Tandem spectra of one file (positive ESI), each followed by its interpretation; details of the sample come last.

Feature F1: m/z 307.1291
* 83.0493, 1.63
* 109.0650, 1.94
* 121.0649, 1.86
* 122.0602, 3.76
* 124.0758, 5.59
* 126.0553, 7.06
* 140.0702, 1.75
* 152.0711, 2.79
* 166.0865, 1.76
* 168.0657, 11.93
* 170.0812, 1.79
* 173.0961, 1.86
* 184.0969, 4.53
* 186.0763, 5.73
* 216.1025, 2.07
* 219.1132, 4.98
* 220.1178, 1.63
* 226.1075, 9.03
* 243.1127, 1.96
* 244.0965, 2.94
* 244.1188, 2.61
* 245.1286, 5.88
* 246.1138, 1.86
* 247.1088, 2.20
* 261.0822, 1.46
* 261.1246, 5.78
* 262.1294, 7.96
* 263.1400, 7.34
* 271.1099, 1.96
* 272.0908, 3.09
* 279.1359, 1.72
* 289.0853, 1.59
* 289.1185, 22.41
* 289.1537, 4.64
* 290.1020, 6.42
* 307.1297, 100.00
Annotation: Ion formula C15H19N2O5+; adduct and structure open. Elutes at 2.2 min.
Annotated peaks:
  83.0493 C5H7O+
  109.0650 C7H9O+
  121.0649 C8H9O+
  122.0602 C7H8NO+
  124.0758 C7H10NO+
  126.0553 C6H8NO2+
  140.0702 C7H10NO2+
  152.0711 C8H10NO2+
  166.0865 C9H12NO2+
  168.0657 C8H10NO3+
  170.0812 C8H12NO3+
  173.0961 C12H13O+
  184.0969 C9H14NO3+
  186.0763 C8H12NO4+
  216.1025 C13H14NO2+ loss of C2H5NO3
  219.1132 C12H15N2O2+ loss of C3H4O3
  226.1075 C11H16NO4+ loss of C4H3NO
  243.1127 C14H15N2O2+ loss of CH2O2 + H2O
  244.0965 C14H14NO3+ loss of CH5NO2
  245.1286 C14H17N2O2+ loss of CH2O3
  247.1088 C13H15N2O3+ loss of C2H4O2
  261.1246 C14H17N2O3+ loss of CH2O2
  263.1400 C14H19N2O3+ loss of CO2
  289.1185 C15H17N2O4+ loss of H2O
  290.1020 C15H16NO5+ loss of NH3
  307.1297 precursor

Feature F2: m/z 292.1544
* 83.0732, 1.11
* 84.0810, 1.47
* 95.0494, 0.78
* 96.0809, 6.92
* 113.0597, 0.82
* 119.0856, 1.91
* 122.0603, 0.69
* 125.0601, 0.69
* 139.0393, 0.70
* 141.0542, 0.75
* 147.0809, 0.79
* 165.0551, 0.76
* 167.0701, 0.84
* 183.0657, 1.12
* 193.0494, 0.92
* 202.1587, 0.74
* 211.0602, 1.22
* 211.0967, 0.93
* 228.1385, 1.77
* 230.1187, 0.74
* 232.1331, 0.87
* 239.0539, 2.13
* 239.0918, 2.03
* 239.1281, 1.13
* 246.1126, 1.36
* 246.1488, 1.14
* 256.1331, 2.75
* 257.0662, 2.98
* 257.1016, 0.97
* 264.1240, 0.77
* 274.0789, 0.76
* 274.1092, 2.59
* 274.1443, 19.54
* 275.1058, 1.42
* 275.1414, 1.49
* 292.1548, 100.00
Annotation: Ion C16H22NO4+, likely [M+H]+ of C16H21NO4; structure open. Elutes at 2.2 min.
Structure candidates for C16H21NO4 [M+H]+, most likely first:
  O=C1CC2CC3C(=O)C4(O)N5CCCC13C4(C2)C(O)CC5 (0.10)
  not listed (0.90)
Annotated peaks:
  84.0810 C5H10N+
  95.0494 C6H7O+
  96.0809 C6H10N+
  113.0597 C6H9O2+
  119.0856 C9H11+
  147.0809 C10H11O+
  167.0701 C9H11O3+
  183.0657 C9H11O4+
  193.0494 C10H9O4+ loss of C6H13N
  211.0967 C11H15O4+ loss of C5H7N
  228.1385 C15H18NO+ loss of CH2O2 + H2O
  232.1331 C14H18NO2+ loss of C2H4O2
  239.1281 C13H19O4+ loss of C3H3N
  246.1126 C14H16NO3+ loss of C2H6O
  246.1488 C15H20NO2+ loss of CH2O2
  256.1331 C16H18NO2+ loss of 2 H2O
  274.1443 C16H20NO3+ loss of H2O
  292.1548 precursor

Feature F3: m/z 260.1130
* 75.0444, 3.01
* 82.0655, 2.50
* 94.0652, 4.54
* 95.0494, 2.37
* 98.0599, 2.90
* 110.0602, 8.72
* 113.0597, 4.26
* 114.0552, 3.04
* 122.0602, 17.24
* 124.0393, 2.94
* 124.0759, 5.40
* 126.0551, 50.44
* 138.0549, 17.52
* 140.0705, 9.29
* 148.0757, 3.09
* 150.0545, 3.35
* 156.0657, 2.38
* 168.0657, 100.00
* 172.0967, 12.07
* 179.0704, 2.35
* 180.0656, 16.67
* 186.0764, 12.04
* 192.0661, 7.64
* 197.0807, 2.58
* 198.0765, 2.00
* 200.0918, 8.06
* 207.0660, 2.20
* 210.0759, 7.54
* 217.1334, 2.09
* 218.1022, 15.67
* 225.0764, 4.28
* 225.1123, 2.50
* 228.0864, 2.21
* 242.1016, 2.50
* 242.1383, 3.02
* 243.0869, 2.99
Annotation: Ion formula C11H18NO6+; adduct and structure open. Elutes at 2.3 min.
Annotated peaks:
  94.0652 C6H8N+
  110.0602 C6H8NO+
  113.0597 C6H9O2+
  122.0602 C7H8NO+
  124.0759 C7H10NO+
  126.0551 C6H8NO2+
  138.0549 C7H8NO2+
  140.0705 C7H10NO2+
  168.0657 C8H10NO3+ loss of C3H8O3
  172.0967 C8H14NO3+ loss of C3H4O3
  180.0656 C9H10NO3+ loss of C2H8O3
  186.0764 C8H12NO4+ loss of C3H6O2
  192.0661 C10H10NO3+ loss of CH8O3
  200.0918 C9H14NO4+ loss of C2H4O2
  210.0759 C10H12NO4+ loss of CH6O2
  218.1022 C9H16NO5+ loss of C2H2O
  225.0764 C11H13O5+ loss of H2O + NH3

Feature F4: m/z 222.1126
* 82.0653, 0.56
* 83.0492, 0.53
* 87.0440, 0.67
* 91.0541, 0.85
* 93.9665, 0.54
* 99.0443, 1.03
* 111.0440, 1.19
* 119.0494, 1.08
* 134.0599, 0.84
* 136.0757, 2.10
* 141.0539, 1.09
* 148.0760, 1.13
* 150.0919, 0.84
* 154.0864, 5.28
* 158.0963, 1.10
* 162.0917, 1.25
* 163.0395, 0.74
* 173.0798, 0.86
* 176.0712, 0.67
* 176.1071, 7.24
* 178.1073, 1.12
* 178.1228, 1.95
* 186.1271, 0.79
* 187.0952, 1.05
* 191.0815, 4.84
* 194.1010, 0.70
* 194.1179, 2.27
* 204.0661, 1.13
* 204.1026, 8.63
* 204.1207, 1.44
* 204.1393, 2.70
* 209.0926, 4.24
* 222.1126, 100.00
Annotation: Ion formula C12H16NO3+; adduct and structure open. Elutes at 2.2 min.
Annotated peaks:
  82.0653 C5H8N+
  83.0492 C5H7O+
  87.0440 C4H7O2+
  91.0541 C7H7+
  99.0443 C5H7O2+
  111.0440 C6H7O2+
  119.0494 C8H7O+
  134.0599 C8H8NO+ loss of C4H8O2
  136.0757 C8H10NO+ loss of C4H6O2
  141.0539 C7H9O3+ loss of C5H7N
  148.0760 C9H10NO+ loss of C3H6O2
  150.0919 C9H12NO+ loss of C3H4O2
  154.0864 C8H12NO2+ loss of C4H4O
  158.0963 C11H12N+ loss of CH2O2 + H2O
  162.0917 C10H12NO+ loss of C2H4O2
  163.0395 C9H7O3+ loss of C3H9N
  176.0712 C10H10NO2+ loss of C2H6O
  176.1071 C11H14NO+ loss of CH2O2
  178.1228 C11H16NO+ loss of CO2
  194.1179 C11H16NO2+ loss of CO
  204.1026 C12H14NO2+ loss of H2O
  222.1126 precursor

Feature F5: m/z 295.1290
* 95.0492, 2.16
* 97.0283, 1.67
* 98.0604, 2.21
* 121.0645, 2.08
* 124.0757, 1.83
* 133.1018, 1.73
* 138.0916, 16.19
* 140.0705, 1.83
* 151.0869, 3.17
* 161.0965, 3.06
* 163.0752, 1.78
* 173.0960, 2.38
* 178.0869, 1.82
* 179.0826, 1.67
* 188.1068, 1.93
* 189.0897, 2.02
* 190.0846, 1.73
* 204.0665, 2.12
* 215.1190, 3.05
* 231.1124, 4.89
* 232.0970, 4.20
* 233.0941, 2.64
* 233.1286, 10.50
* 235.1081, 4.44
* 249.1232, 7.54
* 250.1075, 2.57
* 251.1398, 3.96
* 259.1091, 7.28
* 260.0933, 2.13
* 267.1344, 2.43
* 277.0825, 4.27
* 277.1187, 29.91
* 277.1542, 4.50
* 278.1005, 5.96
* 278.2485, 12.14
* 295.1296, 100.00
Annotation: Ion formula C14H19N2O5+; adduct and structure open. Elutes at 2.2 min.
Annotated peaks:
  95.0492 C6H7O+
  97.0283 C5H5O2+
  98.0604 C5H8NO+
  121.0645 C8H9O+
  124.0757 C7H10NO+
  133.1018 C10H13+
  138.0916 C8H12NO+
  140.0705 C7H10NO2+
  151.0869 C8H11N2O+
  161.0965 C11H13O+
  163.0752 C10H11O2+
  173.0960 C12H13O+
  178.0869 C10H12NO2+
  179.0826 C9H11N2O2+
  188.1068 C12H14NO+
  204.0665 C11H10NO3+ loss of C3H9NO2
  215.1190 C13H15N2O+ loss of CH4O4
  231.1124 C13H15N2O2+ loss of CH2O2 + H2O
  232.0970 C13H14NO3+ loss of CH5NO2
  233.1286 C13H17N2O2+ loss of CH2O3
  235.1081 C12H15N2O3+ loss of C2H4O2
  249.1232 C13H17N2O3+ loss of CH2O2
  250.1075 C13H16NO4+ loss of CH3NO
  251.1398 C13H19N2O3+ loss of CO2
  267.1344 C13H19N2O4+ loss of CO
  277.1187 C14H17N2O4+ loss of H2O
  295.1296 precursor

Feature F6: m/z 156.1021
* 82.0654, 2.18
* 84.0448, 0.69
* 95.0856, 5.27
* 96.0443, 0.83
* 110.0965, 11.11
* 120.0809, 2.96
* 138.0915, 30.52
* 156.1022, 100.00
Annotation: Ion C8H14NO2+, likely [M+H]+ of C8H13NO2; structure open. Elutes at 2.2 min.
Annotated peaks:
  82.0654 C5H8N+ loss of C3H6O2
  95.0856 C7H11+ loss of CH3NO2
  110.0965 C7H12N+ loss of CH2O2
  120.0809 C8H10N+ loss of 2 H2O
  138.0915 C8H12NO+ loss of H2O
  156.1022 precursor

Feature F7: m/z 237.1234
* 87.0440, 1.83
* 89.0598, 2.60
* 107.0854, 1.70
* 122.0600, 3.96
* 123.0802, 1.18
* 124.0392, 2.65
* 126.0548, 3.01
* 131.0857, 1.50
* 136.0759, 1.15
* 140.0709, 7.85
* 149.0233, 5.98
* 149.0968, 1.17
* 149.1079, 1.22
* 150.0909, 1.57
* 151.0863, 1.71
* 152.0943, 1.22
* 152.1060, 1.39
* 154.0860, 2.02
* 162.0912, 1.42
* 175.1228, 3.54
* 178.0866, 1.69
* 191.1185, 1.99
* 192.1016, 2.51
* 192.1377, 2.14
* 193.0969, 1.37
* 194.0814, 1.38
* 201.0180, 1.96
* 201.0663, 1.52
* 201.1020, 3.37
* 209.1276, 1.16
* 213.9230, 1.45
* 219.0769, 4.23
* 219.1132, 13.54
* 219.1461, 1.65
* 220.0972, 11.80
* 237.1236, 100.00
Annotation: Ion formula C12H17N2O3+; adduct and structure open. Elutes at 2.1 min.
Annotated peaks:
  87.0440 C4H7O2+
  107.0854 C8H11+
  122.0600 C7H8NO+
  123.0802 C8H11O+
  124.0392 C6H6NO2+
  126.0548 C6H8NO2+
  131.0857 C10H11+
  136.0759 C8H10NO+
  140.0709 C7H10NO2+ loss of C5H7NO
  149.0233 C8H5O3+ loss of C4H12N2
  149.0968 C10H13O+ loss of C2H4N2O2
  149.1079 C9H13N2+ loss of C3H4O3
  150.0909 C9H12NO+ loss of C3H5NO2
  151.0863 C8H11N2O+ loss of C4H6O2
  154.0860 C8H12NO2+ loss of C4H5NO
  162.0912 C10H12NO+ loss of C2H5NO2
  175.1228 C11H15N2+ loss of CH2O3
  178.0866 C10H12NO2+ loss of C2H5NO
  191.1185 C11H15N2O+ loss of CH2O2
  192.1016 C11H14NO2+ loss of CH3NO
  193.0969 C10H13N2O2+ loss of C2H4O
  194.0814 C10H12NO3+ loss of C2H5N
  201.1020 C12H13N2O+ loss of 2 H2O
  219.1132 C12H15N2O2+ loss of H2O
  220.0972 C12H14NO3+ loss of NH3
  237.1236 precursor

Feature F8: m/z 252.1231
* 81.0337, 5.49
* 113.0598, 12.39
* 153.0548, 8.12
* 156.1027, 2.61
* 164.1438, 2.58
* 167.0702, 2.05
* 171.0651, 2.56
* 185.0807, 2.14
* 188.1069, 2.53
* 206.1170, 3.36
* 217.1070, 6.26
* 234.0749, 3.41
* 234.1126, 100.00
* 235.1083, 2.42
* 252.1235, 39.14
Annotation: Ion C13H18NO4+, likely [M+H]+ of C13H17NO4; structure open. Elutes at 2.2 min.
Annotated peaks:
  81.0337 C5H5O+
  113.0598 C6H9O2+
  153.0548 C8H9O3+ loss of C5H9NO
  234.1126 C13H16NO3+ loss of H2O
  252.1235 precursor

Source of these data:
Source given for the study: environmental samples
MS platform: Q Exactive
Setting: coral reef
Material: reef water dissolved organic matter
Title: Moorea2021 Diel PearlJam Recharge
Accession: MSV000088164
